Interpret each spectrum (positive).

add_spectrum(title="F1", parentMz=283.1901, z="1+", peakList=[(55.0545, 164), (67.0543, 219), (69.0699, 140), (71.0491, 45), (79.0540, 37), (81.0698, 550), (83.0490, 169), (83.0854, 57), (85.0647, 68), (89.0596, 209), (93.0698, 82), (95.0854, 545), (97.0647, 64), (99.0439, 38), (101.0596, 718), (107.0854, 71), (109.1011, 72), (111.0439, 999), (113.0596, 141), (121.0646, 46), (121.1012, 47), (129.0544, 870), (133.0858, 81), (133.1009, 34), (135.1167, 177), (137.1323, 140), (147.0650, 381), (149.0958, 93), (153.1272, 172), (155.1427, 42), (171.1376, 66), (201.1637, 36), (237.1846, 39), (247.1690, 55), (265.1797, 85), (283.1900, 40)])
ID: Composition C16H27O4+; not identified further. Confidence 0.99. It comes off at 5.5 min.
Peak assignments: 55.0545: C4H7+ | 67.0543: C5H7+ | 69.0699: C5H9+ | 71.0491: C4H7O+ | 81.0698: C6H9+ | 83.0490: C5H7O+ | 83.0854: C6H11+ | 85.0647: C5H9O+ | 93.0698: C7H9+ | 95.0854: C7H11+ | 97.0647: C6H9O+ | 101.0596: C5H9O2+ | 107.0854: C8H11+ | 109.1011: C8H13+ | 111.0439: C6H7O2+ | 113.0596: C6H9O2+ | 121.0646: C8H9O+ | 121.1012: C9H13+ | 129.0544: C6H9O3+ | 135.1167: C10H15+ | 137.1323: C10H17+ | 147.0650: C6H11O4+ | 149.0958: C10H13O+ | 153.1272: C10H17O+ | 155.1427: C10H19O+ | 171.1376: C10H19O2+ | 247.1690: C16H23O2+ | 265.1797: C16H25O3+ | 283.1900: precursor

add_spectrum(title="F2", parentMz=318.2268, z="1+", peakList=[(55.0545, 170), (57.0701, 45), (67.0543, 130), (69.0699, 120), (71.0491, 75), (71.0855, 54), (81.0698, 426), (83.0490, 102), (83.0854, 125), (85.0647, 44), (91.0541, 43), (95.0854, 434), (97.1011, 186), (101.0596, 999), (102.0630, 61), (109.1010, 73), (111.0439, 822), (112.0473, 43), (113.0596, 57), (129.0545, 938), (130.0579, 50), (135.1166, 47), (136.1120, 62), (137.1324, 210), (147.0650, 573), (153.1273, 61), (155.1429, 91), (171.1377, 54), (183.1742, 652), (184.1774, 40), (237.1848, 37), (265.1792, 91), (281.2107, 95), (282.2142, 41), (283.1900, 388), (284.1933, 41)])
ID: Likely formula C16H28O5 ([M+NH4]+, ion C16H32NO5+). Confidence 0.97. It comes off at 5.5 min.
Peak assignments: 55.0545: C4H7+ | 57.0701: C4H9+ | 67.0543: C5H7+ | 69.0699: C5H9+ | 71.0491: C4H7O+ | 71.0855: C5H11+ | 81.0698: C6H9+ | 83.0490: C5H7O+ | 83.0854: C6H11+ | 85.0647: C5H9O+ | 91.0541: C7H7+ | 95.0854: C7H11+ | 97.1011: C7H13+ | 101.0596: C5H9O2+ | 109.1010: C8H13+ | 111.0439: C6H7O2+ | 113.0596: C6H9O2+ | 129.0545: C6H9O3+ | 135.1166: C10H15+ | 137.1324: C10H17+ | 147.0650: C6H11O4+ | 153.1273: C10H17O+ | 155.1429: C10H19O+ | 171.1377: C10H19O2+ | 183.1742: C12H23O+ | 265.1792: C16H25O3+ | 283.1900: C16H27O4+

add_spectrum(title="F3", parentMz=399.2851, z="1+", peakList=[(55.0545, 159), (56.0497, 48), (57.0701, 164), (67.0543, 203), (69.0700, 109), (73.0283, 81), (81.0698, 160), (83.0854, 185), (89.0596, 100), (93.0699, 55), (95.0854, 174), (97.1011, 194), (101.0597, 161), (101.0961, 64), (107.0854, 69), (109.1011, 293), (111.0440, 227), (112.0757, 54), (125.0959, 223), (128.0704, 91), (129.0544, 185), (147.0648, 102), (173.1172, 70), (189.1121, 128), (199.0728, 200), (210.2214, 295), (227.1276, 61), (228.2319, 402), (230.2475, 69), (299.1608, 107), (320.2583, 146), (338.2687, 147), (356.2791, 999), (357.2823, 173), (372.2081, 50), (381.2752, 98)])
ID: Formula only (level 4): C21H38N2O5, [M+H]+. It comes off at 5.5 min.
Peak assignments: 55.0545: C4H7+ | 56.0497: C3H6N+ | 57.0701: C4H9+ | 67.0543: C5H7+ | 69.0700: C5H9+ | 73.0283: C3H5O2+ | 81.0698: C6H9+ | 83.0854: C6H11+ | 93.0699: C7H9+ | 95.0854: C7H11+ | 97.1011: C7H13+ | 101.0597: C5H9O2+ | 101.0961: C6H13O+ | 107.0854: C8H11+ | 109.1011: C8H13+ | 111.0440: C6H7O2+ | 112.0757: C6H10NO+ | 125.0959: C8H13O+ | 128.0704: C6H10NO2+ | 129.0544: C6H9O3+ | 147.0648: C6H11O4+ | 173.1172: C9H17O3+ | 189.1121: C9H17O4+ | 210.2214: C14H28N+ | 227.1276: C12H19O4+ | 228.2319: C14H30NO+ | 230.2475: C14H32NO+ | 299.1608: C14H23N2O5+ | 320.2583: C20H34NO2+ | 338.2687: C20H36NO3+ | 356.2791: C20H38NO4+ | 381.2752: C21H37N2O4+

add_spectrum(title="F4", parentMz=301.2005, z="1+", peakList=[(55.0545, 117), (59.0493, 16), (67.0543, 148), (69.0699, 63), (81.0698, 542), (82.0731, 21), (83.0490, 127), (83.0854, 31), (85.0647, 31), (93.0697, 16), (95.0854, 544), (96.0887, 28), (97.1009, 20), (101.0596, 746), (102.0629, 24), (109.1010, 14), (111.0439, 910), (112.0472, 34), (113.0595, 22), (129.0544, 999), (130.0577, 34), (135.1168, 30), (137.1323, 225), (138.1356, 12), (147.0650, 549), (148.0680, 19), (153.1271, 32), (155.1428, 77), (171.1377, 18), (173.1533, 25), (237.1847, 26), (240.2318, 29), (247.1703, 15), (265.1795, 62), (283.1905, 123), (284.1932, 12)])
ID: Composition C16H29O5+; not identified further. Confidence 0.98. It comes off at 5.5 min.
Peak assignments: 55.0545: C4H7+ | 67.0543: C5H7+ | 69.0699: C5H9+ | 81.0698: C6H9+ | 83.0490: C5H7O+ | 95.0854: C7H11+ | 101.0596: C5H9O2+ | 111.0439: C6H7O2+ | 129.0544: C6H9O3+ | 137.1323: C10H17+ | 147.0650: C6H11O4+ | 155.1428: C10H19O+ | 265.1795: C16H25O3+ | 283.1905: C16H27O4+

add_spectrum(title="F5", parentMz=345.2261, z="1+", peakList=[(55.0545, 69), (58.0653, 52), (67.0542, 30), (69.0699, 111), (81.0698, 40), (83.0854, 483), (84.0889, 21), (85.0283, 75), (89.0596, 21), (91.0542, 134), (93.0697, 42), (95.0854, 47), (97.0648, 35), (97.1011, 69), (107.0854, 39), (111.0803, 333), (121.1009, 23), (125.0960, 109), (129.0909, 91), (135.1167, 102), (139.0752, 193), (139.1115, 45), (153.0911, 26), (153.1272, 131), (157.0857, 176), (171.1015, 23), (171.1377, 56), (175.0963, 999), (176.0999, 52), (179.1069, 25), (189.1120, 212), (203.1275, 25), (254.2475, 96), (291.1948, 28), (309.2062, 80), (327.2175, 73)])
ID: Likely formula C18H32O6 ([M+H]+, ion C18H33O6+). Confidence 0.97. It comes off at 5.6 min.
Peak assignments: 55.0545: C4H7+ | 69.0699: C5H9+ | 81.0698: C6H9+ | 83.0854: C6H11+ | 85.0283: C4H5O2+ | 91.0542: C7H7+ | 93.0697: C7H9+ | 95.0854: C7H11+ | 97.1011: C7H13+ | 111.0803: C7H11O+ | 125.0960: C8H13O+ | 129.0909: C7H13O2+ | 135.1167: C10H15+ | 139.0752: C8H11O2+ | 139.1115: C9H15O+ | 153.1272: C10H17O+ | 157.0857: C8H13O3+ | 171.1377: C10H19O2+ | 175.0963: C8H15O4+ | 189.1120: C9H17O4+ | 309.2062: C18H29O4+
Ranked candidates for C18H32O6 [M+H]+: O=C(O)CCCCCCCCCOC(=O)CCCCCCC(=O)O (in silico) (0.10) | not listed (0.90)

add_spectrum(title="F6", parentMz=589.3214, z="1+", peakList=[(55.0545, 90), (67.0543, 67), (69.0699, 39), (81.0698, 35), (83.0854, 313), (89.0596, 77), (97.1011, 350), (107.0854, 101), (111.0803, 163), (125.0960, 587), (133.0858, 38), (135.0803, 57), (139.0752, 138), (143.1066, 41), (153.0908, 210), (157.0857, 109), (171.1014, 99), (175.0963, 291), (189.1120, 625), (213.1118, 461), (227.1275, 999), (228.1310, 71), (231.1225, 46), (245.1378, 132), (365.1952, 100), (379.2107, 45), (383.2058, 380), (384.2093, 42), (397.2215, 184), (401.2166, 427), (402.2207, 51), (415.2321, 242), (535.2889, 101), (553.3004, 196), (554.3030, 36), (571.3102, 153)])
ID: Composition C29H49O12+; not identified further. Confidence 1.00. It comes off at 5.6 min.
Peak assignments: 55.0545: C4H7+ | 67.0543: C5H7+ | 83.0854: C6H11+ | 89.0596: C4H9O2+ | 97.1011: C7H13+ | 107.0854: C8H11+ | 111.0803: C7H11O+ | 125.0960: C8H13O+ | 135.0803: C9H11O+ | 139.0752: C8H11O2+ | 143.1066: C8H15O2+ | 153.0908: C9H13O2+ | 157.0857: C8H13O3+ | 171.1014: C9H15O3+ | 175.0963: C8H15O4+ | 189.1120: C9H17O4+ | 213.1118: C11H17O4+ | 227.1275: C12H19O4+ | 231.1225: C11H19O5+ | 245.1378: C12H21O5+ | 365.1952: C20H29O6+ | 379.2107: C21H31O6+ | 383.2058: C20H31O7+ | 397.2215: C21H33O7+ | 401.2166: C20H33O8+ | 415.2321: C21H35O8+ | 535.2889: C29H43O9+ | 553.3004: C29H45O10+ | 571.3102: C29H47O11+

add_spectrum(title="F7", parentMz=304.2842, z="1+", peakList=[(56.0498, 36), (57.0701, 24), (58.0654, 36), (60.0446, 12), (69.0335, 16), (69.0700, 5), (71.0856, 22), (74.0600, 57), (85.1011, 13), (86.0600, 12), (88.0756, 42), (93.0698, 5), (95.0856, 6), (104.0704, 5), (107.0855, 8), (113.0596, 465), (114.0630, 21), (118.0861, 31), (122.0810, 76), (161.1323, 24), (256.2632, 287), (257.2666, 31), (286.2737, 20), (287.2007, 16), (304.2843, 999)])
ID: Composition C17H38NO3+; not identified further. Confidence 0.99. It comes off at 5.6 min.
Peak assignments: 56.0498: C3H6N+ | 57.0701: C4H9+ | 58.0654: C3H8N+ | 71.0856: C5H11+ | 74.0600: C3H8NO+ | 88.0756: C4H10NO+ | 113.0596: C6H9O2+ | 118.0861: C5H12NO2+ | 122.0810: C4H12NO3+ | 161.1323: C12H17+ | 256.2632: C16H34NO+ | 286.2737: C17H36NO2+ | 304.2843: precursor

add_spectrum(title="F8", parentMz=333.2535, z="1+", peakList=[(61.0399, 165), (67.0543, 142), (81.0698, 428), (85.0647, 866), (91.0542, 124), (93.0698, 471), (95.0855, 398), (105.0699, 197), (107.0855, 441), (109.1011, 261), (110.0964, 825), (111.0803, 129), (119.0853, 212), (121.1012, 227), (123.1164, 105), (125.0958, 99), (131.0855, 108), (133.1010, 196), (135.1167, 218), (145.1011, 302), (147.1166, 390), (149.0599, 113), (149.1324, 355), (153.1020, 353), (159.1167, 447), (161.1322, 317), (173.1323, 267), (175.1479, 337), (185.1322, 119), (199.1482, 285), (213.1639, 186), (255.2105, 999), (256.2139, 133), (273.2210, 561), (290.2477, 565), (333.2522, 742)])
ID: Ion C20H33N2O2+; neutral C20H32N2O2, RDBE 6; structure open. It comes off at 5.6 min.
Peak assignments: 67.0543: C5H7+ | 81.0698: C6H9+ | 85.0647: C5H9O+ | 91.0542: C7H7+ | 93.0698: C7H9+ | 95.0855: C7H11+ | 105.0699: C8H9+ | 107.0855: C8H11+ | 109.1011: C8H13+ | 110.0964: C7H12N+ | 111.0803: C7H11O+ | 119.0853: C9H11+ | 121.1012: C9H13+ | 123.1164: C9H15+ | 125.0958: C8H13O+ | 131.0855: C10H11+ | 135.1167: C10H15+ | 145.1011: C11H13+ | 147.1166: C11H15+ | 149.0599: C9H9O2+ | 149.1324: C11H17+ | 153.1020: C8H13N2O+ | 159.1167: C12H15+ | 161.1322: C12H17+ | 173.1323: C13H17+ | 175.1479: C13H19+ | 185.1322: C14H17+ | 199.1482: C15H19+ | 213.1639: C16H21+ | 255.2105: C19H27+ | 273.2210: C19H29O+ | 290.2477: C19H32NO+ | 333.2522: precursor

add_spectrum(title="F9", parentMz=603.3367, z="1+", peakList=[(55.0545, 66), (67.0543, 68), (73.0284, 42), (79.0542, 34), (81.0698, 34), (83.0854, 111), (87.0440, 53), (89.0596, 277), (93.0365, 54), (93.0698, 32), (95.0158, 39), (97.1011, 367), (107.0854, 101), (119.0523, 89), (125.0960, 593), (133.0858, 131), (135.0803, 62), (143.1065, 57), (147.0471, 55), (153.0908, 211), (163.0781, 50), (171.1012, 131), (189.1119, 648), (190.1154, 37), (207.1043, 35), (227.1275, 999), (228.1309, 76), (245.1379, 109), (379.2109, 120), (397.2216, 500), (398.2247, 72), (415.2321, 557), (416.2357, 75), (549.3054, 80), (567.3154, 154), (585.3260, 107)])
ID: Composition C30H51O12+; not identified further. Confidence 0.97. It comes off at 5.8 min.
Peak assignments: 55.0545: C4H7+ | 67.0543: C5H7+ | 73.0284: C3H5O2+ | 83.0854: C6H11+ | 87.0440: C4H7O2+ | 89.0596: C4H9O2+ | 97.1011: C7H13+ | 107.0854: C8H11+ | 125.0960: C8H13O+ | 135.0803: C9H11O+ | 143.1065: C8H15O2+ | 153.0908: C9H13O2+ | 171.1012: C9H15O3+ | 189.1119: C9H17O4+ | 227.1275: C12H19O4+ | 245.1379: C12H21O5+ | 379.2109: C21H31O6+ | 397.2216: C21H33O7+ | 415.2321: C21H35O8+ | 549.3054: C30H45O9+ | 567.3154: C30H47O10+ | 585.3260: C30H49O11+

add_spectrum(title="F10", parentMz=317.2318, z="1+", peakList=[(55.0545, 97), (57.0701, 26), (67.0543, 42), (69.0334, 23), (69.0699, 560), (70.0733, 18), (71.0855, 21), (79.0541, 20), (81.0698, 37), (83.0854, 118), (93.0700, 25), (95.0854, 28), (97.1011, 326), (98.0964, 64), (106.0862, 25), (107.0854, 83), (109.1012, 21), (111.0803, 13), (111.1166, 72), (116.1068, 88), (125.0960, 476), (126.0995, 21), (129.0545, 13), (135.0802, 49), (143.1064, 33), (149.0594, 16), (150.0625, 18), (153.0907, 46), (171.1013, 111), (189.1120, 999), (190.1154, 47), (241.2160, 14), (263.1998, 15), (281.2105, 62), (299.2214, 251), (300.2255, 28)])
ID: Likely formula C17H32O5 ([M+H]+, ion C17H33O5+). Confidence 0.92. It comes off at 5.8 min.
Peak assignments: 55.0545: C4H7+ | 67.0543: C5H7+ | 69.0699: C5H9+ | 83.0854: C6H11+ | 97.1011: C7H13+ | 107.0854: C8H11+ | 111.1166: C8H15+ | 125.0960: C8H13O+ | 135.0802: C9H11O+ | 153.0907: C9H13O2+ | 171.1013: C9H15O3+ | 189.1120: C9H17O4+ | 281.2105: C17H29O3+ | 299.2214: C17H31O4+
Ranked candidates for C17H32O5 [M+H]+: CC(C)(CO)COC(=O)CCCCCCCCCCC(=O)O (in silico) (0.15) | 12-(5-hydroxypentoxy)-12-oxododecanoic acid, O=C(O)CCCCCCCCCCC(=O)OCCCCCO (0.09) | not listed (0.76)

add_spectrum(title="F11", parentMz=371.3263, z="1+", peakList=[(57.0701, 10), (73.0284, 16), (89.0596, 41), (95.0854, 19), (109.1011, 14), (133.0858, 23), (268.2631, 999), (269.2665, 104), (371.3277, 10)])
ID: Composition C21H43N2O3+; not identified further. Confidence 0.99. It comes off at 5.9 min.
Peak assignments: 268.2631: C17H34NO+ | 371.3277: precursor

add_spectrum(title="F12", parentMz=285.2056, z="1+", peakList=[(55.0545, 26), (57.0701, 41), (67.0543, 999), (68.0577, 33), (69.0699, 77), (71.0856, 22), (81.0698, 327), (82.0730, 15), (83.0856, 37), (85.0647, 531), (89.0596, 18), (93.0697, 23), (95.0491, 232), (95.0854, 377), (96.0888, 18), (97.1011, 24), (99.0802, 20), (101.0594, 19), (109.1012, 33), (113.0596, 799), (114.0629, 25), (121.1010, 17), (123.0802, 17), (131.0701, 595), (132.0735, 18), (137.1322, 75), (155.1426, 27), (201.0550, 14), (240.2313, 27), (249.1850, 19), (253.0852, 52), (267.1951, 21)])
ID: Composition C16H29O4+; not identified further. Confidence 0.99. It comes off at 6.0 min.
Peak assignments: 57.0701: C4H9+ | 67.0543: C5H7+ | 69.0699: C5H9+ | 81.0698: C6H9+ | 85.0647: C5H9O+ | 95.0491: C6H7O+ | 95.0854: C7H11+ | 113.0596: C6H9O2+ | 131.0701: C6H11O3+ | 137.1322: C10H17+

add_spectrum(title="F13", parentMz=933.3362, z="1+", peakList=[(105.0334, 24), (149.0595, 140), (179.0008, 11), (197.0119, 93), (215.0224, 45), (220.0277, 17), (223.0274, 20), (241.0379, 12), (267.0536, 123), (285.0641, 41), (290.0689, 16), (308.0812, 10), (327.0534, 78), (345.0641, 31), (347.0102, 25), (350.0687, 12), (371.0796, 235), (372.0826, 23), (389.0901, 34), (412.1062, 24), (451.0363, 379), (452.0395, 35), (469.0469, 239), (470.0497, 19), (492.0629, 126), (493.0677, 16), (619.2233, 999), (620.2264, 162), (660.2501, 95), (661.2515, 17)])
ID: Not annotated. It comes off at 6.0 min.

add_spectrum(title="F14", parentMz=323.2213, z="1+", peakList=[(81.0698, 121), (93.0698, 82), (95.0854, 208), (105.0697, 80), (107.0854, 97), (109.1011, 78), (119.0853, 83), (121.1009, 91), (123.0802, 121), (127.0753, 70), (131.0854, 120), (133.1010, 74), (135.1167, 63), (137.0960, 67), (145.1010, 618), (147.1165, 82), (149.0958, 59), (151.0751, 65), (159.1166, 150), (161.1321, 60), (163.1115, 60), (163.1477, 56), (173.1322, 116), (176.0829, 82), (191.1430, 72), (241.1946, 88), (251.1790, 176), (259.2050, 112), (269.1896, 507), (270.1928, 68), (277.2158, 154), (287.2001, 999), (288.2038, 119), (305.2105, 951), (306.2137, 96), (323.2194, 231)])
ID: Composition C19H31O4+; not identified further. Confidence 0.99. It comes off at 6.0 min.
Peak assignments: 81.0698: C6H9+ | 93.0698: C7H9+ | 95.0854: C7H11+ | 105.0697: C8H9+ | 107.0854: C8H11+ | 109.1011: C8H13+ | 119.0853: C9H11+ | 121.1009: C9H13+ | 123.0802: C8H11O+ | 127.0753: C7H11O2+ | 131.0854: C10H11+ | 135.1167: C10H15+ | 137.0960: C9H13O+ | 145.1010: C11H13+ | 147.1165: C11H15+ | 149.0958: C10H13O+ | 151.0751: C9H11O2+ | 159.1166: C12H15+ | 161.1321: C12H17+ | 163.1115: C11H15O+ | 163.1477: C12H19+ | 173.1322: C13H17+ | 191.1430: C13H19O+ | 241.1946: C18H25+ | 251.1790: C19H23+ | 259.2050: C18H27O+ | 269.1896: C19H25O+ | 277.2158: C18H29O2+ | 287.2001: C19H27O2+ | 305.2105: C19H29O3+ | 323.2194: precursor

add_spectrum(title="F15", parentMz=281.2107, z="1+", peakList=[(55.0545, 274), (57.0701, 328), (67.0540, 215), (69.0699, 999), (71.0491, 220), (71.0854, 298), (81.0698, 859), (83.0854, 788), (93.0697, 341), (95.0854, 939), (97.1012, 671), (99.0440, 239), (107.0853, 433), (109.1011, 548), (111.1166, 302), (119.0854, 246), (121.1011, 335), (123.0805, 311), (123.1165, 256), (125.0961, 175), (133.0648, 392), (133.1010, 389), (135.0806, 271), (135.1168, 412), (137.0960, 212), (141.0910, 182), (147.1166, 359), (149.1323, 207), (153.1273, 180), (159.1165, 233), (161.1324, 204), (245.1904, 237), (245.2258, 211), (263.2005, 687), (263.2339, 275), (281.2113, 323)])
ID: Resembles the [M+H-H2O]+ spectrum of FA 18:2;O (m/z 279.2319); the precursor differs by +O -CH2. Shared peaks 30, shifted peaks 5. That gives C17H29O3+. The formula is firmer than the structure. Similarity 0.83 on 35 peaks. It comes off at 6.1 min.
Peak assignments: 55.0545: C4H7+ | 57.0701: C4H9+ | 67.0540: C5H7+ | 69.0699: C5H9+ | 71.0491: C4H7O+ | 71.0854: C5H11+ | 81.0698: C6H9+ | 83.0854: C6H11+ | 93.0697: C7H9+ | 95.0854: C7H11+ | 97.1012: C7H13+ | 99.0440: C5H7O2+ | 107.0853: C8H11+ | 109.1011: C8H13+ | 111.1166: C8H15+ | 119.0854: C9H11+ | 121.1011: C9H13+ | 123.0805: C8H11O+ | 123.1165: C9H15+ | 125.0961: C8H13O+ | 133.0648: C9H9O+ | 135.0806: C9H11O+ | 135.1168: C10H15+ | 137.0960: C9H13O+ | 141.0910: C8H13O2+ | 147.1166: C11H15+ | 149.1323: C11H17+ | 153.1273: C10H17O+ | 161.1324: C12H17+ | 245.1904: C17H25O+ | 263.2005: C17H27O2+ | 281.2113: precursor

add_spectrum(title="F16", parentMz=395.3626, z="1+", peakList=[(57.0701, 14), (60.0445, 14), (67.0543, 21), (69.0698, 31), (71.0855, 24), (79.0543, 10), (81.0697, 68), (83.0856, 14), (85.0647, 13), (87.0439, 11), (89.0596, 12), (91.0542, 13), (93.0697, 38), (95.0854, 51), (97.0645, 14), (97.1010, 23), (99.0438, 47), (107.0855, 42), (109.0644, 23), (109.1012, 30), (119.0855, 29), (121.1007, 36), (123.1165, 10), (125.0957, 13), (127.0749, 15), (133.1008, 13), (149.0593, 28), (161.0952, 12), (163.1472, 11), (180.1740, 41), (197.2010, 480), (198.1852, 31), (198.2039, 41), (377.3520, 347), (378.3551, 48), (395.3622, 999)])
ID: Best ion formula, uncertain: C24H47N2O2+. Confidence 0.87. It comes off at 6.1 min.
Peak assignments: 67.0543: C5H7+ | 69.0698: C5H9+ | 71.0855: C5H11+ | 81.0697: C6H9+ | 93.0697: C7H9+ | 95.0854: C7H11+ | 97.1010: C7H13+ | 99.0438: C5H7O2+ | 107.0855: C8H11+ | 109.0644: C7H9O+ | 109.1012: C8H13+ | 119.0855: C9H11+ | 121.1007: C9H13+ | 149.0593: C9H9O2+ | 180.1740: C12H22N+ | 197.2010: C12H25N2+ | 198.1852: C12H24NO+ | 377.3520: C24H45N2O+ | 395.3622: precursor

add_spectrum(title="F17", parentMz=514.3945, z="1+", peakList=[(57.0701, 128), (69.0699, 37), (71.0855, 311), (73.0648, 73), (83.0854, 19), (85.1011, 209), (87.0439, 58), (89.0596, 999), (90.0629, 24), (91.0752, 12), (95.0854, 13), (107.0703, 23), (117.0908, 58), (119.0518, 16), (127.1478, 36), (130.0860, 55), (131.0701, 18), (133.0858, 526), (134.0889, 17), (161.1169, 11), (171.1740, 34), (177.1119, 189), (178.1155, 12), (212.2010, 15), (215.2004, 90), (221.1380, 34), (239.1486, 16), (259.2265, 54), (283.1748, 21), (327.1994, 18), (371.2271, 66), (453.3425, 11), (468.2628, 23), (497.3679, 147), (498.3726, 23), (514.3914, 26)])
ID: Likely formula C25H52O9 ([M+NH4]+, ion C25H56NO9+). Confidence 0.95. It comes off at 6.1 min.
Peak assignments: 57.0701: C4H9+ | 71.0855: C5H11+ | 73.0648: C4H9O+ | 85.1011: C6H13+ | 87.0439: C4H7O2+ | 89.0596: C4H9O2+ | 117.0908: C6H13O2+ | 215.2004: C13H27O2+ | 259.2265: C15H31O3+ | 371.2271: C16H35O9+ | 497.3679: C25H53O9+ | 514.3914: precursor
Ranked candidates for C25H52O9 [M+NH4]+: CCCCCCCCCOCCOCCOCCOCCOCCOCCOCCOCCO (0.46) | CC(C)CCCCCCOCCOCCOCCOCCOCCOCCOCCOCCO (in silico) (0.03) | not listed (0.51)

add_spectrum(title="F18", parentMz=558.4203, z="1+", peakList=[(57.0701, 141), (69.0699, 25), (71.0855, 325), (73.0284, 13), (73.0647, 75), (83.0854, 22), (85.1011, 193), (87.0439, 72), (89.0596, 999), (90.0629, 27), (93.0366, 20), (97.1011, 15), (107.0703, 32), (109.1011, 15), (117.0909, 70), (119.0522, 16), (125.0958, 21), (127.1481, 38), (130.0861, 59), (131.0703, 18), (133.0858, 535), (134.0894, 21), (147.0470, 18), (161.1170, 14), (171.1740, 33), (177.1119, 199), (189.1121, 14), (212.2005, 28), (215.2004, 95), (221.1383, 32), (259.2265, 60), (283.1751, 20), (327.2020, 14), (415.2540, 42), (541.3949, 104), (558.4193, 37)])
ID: Composition C27H60NO10+; not identified further. Confidence 1.00. It comes off at 6.2 min.
Peak assignments: 57.0701: C4H9+ | 71.0855: C5H11+ | 73.0647: C4H9O+ | 85.1011: C6H13+ | 87.0439: C4H7O2+ | 89.0596: C4H9O2+ | 117.0909: C6H13O2+ | 215.2004: C13H27O2+ | 259.2265: C15H31O3+ | 415.2540: C18H39O10+ | 541.3949: C27H57O10+ | 558.4193: precursor

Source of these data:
Source given for the study: built environment
Mass spectrometer: Q Exactive
Material: metal surface swab
Extract: 50% ethanol
Setting: research building
Method: C18 positive ESI Q Exactive Plus
Surface location: building_door_handle
Study: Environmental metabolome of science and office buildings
